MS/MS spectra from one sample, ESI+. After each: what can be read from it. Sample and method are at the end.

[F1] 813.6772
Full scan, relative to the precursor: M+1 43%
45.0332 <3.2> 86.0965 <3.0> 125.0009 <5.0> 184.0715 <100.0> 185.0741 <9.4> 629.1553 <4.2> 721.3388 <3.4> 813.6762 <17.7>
sphingomyelin; SM 42:2;O2; C47H93N2O6P; [M+H]+. Retention 660 s. CE 20.

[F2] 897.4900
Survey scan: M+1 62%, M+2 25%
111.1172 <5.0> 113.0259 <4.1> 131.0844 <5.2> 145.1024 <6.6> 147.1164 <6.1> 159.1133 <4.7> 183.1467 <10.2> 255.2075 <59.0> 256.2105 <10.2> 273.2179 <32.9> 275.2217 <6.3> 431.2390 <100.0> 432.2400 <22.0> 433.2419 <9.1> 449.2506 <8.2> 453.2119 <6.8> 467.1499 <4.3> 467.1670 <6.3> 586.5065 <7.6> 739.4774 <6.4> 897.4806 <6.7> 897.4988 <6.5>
No annotation. Retention 649 s. CE 20.

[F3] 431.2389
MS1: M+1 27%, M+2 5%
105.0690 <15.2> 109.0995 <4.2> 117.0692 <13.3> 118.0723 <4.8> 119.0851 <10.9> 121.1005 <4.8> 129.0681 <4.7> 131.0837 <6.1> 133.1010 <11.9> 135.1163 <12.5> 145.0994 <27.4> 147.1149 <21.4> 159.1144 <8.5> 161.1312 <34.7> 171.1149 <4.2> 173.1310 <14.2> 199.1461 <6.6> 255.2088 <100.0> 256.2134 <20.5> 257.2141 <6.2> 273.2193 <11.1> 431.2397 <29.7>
The ion is C25H35O6+. Class: Steroids and steroid derivatives. Possibly formed in the source. Retention 656 s. CE 20.

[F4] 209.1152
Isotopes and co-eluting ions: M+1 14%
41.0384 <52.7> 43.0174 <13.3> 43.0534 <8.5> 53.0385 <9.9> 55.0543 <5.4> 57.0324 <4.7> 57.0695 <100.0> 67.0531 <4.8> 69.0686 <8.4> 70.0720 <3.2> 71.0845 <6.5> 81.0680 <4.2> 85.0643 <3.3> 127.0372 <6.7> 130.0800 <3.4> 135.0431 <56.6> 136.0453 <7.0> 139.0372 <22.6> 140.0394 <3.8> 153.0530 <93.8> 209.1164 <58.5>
Main product ions: 153.0530 C8H9O3+, 135.0431 C8H7O2+, 57.0695 C4H9+, 41.0384 C3H5+. Tentative composition C12H17O3+. Retention 652 s. CE 20.

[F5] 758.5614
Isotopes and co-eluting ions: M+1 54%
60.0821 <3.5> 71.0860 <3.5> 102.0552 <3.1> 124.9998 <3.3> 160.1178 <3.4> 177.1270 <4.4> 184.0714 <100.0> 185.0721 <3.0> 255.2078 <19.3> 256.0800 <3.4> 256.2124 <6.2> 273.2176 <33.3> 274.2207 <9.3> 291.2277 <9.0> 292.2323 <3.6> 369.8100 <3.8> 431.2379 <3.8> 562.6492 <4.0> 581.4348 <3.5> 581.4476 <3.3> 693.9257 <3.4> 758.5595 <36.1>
Fragments are those of a phosphatidylcholine. Mass fits PC 34:2, C42H80NO8P, as [M+H]+. Retention 655 s. CE 20.

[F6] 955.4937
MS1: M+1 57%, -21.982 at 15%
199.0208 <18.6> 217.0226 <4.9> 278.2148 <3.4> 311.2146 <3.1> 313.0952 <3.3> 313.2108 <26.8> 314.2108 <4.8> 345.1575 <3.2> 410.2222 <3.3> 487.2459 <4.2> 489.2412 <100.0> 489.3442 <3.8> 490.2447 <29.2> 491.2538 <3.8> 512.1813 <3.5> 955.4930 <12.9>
Peaks explained: 489.2412 C25H38NaO8+, 313.2108 C19H30NaO2+, 199.0208 C6H8NaO6+. The ion is C50H76NaO16+. Class: Steroids and steroid derivatives. Retention 645 s. CE 20.

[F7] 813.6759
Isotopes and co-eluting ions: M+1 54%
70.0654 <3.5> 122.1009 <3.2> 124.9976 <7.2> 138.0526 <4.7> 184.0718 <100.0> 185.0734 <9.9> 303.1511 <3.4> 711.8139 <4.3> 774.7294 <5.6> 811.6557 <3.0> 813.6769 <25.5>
Main product ions: 184.0718 C5H15NO4P+, 124.9976 C4HN2O3+. Level 3: SM 42:2;O2 | C47H93N2O6P | [M+H]+. Retention 647 s. CE 20.

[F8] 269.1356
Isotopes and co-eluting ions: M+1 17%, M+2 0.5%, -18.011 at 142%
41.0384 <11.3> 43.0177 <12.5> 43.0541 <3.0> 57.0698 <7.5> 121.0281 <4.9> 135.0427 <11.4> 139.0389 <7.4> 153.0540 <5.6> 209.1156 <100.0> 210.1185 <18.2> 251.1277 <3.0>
Fragments: 209.1156 C12H17O3+, 135.0427 C8H7O2+, 43.0177 C2H3O+, 41.0384 C3H5+. Tentative composition C14H21O5+. Retention 644 s. CE 20.

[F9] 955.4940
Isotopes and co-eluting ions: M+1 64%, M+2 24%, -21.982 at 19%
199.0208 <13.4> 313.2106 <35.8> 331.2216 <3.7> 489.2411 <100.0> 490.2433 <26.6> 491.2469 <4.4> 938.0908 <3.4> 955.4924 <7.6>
The ion is C50H76NaO16+. Class: Steroids and steroid derivatives. Retention 649 s. CE 20.

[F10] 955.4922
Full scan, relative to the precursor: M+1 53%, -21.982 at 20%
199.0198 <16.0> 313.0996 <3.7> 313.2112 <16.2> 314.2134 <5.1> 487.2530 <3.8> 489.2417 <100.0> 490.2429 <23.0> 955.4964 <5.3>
Peaks explained: 489.2417 C25H38NaO8+, 313.2112 C19H30NaO2+, 199.0198 C6H8NaO6+. The ion is C50H76NaO16+. Class: Steroids and steroid derivatives. Retention 644 s. CE 20.

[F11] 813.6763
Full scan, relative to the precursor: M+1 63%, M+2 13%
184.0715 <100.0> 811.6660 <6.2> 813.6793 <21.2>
Fragments are those of a sphingomyelin. Mass fits SM 42:2;O2, C47H93N2O6P, as [M+H]+. Retention 660 s. CE 20.

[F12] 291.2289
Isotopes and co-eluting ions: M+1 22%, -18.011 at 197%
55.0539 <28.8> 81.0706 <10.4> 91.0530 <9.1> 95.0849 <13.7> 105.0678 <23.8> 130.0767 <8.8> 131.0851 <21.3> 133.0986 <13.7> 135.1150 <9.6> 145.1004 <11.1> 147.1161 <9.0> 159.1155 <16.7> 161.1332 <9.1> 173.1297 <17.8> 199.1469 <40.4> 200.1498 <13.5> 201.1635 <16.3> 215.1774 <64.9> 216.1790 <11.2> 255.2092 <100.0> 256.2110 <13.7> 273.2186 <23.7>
Main product ions: 273.2186 C19H29O+, 255.2092 C19H27+, 215.1774 C16H23+, 159.1155 C12H15+, 131.0851 C10H11+, 55.0539 C4H7+. The ion is C19H31O2+. Class: Steroids and steroid derivatives. Possibly formed in the source. Retention 649 s. CE 20.

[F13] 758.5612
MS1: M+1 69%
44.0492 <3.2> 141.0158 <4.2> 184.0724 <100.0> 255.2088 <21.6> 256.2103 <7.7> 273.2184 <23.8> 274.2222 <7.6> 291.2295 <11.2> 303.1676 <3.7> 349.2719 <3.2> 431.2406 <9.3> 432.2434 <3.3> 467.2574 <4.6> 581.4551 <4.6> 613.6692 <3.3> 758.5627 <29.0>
PC 34:2, C42H80NO8P, [M+H]+; phosphatidylcholine by its class-specific fragments. Retention 647 s. CE 20.

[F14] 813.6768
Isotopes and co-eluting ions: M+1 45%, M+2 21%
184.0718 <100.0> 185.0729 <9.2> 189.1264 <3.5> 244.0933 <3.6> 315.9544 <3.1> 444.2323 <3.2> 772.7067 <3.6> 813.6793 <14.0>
Level 3: SM 42:2;O2 | C47H93N2O6P | [M+H]+. Retention 648 s. CE 20.

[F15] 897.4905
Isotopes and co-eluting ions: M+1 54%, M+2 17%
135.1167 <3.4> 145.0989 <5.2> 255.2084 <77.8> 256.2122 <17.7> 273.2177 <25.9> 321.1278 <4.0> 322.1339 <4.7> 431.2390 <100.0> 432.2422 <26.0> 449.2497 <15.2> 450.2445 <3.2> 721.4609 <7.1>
No annotation. Retention 658 s. CE 20.

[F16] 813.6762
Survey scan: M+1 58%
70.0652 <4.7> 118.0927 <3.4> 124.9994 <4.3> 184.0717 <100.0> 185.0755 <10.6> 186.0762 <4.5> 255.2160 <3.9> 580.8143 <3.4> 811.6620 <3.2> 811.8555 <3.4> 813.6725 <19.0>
Fragment formulas: 184.0717 C5H15NO4P+, 124.9994 C2H6O4P+, 70.0652 C4H8N+. Lipid: SM 42:2;O2 (C47H93N2O6P, [M+H]+). Retention 661 s. CE 20.

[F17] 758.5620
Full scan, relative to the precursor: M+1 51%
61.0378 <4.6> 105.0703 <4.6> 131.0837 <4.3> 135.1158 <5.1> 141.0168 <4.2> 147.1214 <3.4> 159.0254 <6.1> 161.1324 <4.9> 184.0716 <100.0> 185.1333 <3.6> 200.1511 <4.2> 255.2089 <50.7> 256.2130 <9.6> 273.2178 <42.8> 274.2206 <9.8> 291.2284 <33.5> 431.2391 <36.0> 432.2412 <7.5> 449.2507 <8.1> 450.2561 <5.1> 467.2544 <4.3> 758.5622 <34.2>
Peaks explained: 255.2089 C19H27+, 184.0716 C5H15NO4P+. Fragments are those of a phosphatidylcholine. Mass fits PC 34:2, C42H80NO8P, as [M+H]+. Retention 653 s. CE 20.

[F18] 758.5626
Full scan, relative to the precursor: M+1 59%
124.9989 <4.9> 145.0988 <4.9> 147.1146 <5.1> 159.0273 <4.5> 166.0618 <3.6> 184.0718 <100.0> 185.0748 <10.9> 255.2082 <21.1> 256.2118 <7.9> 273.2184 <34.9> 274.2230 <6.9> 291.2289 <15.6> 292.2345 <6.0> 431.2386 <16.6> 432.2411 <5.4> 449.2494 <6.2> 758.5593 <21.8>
Fragments: 273.2184 C19H29O+, 255.2082 C19H27+, 184.0718 C5H15NO4P+. Fragments are those of a phosphatidylcholine. Mass fits PC 34:2, C42H80NO8P, as [M+H]+. Sum composition; the individual chains are not resolved. Retention 654 s. CE 20.

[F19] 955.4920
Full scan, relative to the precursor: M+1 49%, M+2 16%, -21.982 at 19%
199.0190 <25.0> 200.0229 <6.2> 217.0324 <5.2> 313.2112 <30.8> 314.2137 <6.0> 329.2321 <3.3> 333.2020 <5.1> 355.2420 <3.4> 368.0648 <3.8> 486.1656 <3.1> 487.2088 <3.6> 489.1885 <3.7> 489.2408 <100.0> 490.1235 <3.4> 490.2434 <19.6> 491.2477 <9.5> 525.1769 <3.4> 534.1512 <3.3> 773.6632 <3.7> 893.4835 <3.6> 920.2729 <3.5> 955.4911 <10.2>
Peaks explained: 489.2408 C25H38NaO8+, 313.2112 C19H30NaO2+. The ion is C50H76NaO16+. Retention 648 s. CE 20.

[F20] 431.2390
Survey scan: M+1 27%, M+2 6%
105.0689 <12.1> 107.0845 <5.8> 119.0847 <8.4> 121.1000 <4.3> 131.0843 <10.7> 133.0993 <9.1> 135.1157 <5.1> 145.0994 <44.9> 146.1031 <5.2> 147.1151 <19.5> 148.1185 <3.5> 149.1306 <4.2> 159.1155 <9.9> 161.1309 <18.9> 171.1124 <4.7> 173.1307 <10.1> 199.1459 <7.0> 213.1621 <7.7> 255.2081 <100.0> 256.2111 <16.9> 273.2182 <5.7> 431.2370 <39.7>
Assigned ions: 255.2081 C19H27+, 161.1309 C12H17+, 147.1151 C11H15+, 145.0994 C11H13+. The ion is C25H35O6+. Class: Steroids and steroid derivatives. Possibly formed in the source. Retention 654 s. CE 20.

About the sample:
Source: Homo sapiens
Mass spectrometer: Bruker TIMS tof MS
Material: urine
Extract: FASP residue (concentrate)
This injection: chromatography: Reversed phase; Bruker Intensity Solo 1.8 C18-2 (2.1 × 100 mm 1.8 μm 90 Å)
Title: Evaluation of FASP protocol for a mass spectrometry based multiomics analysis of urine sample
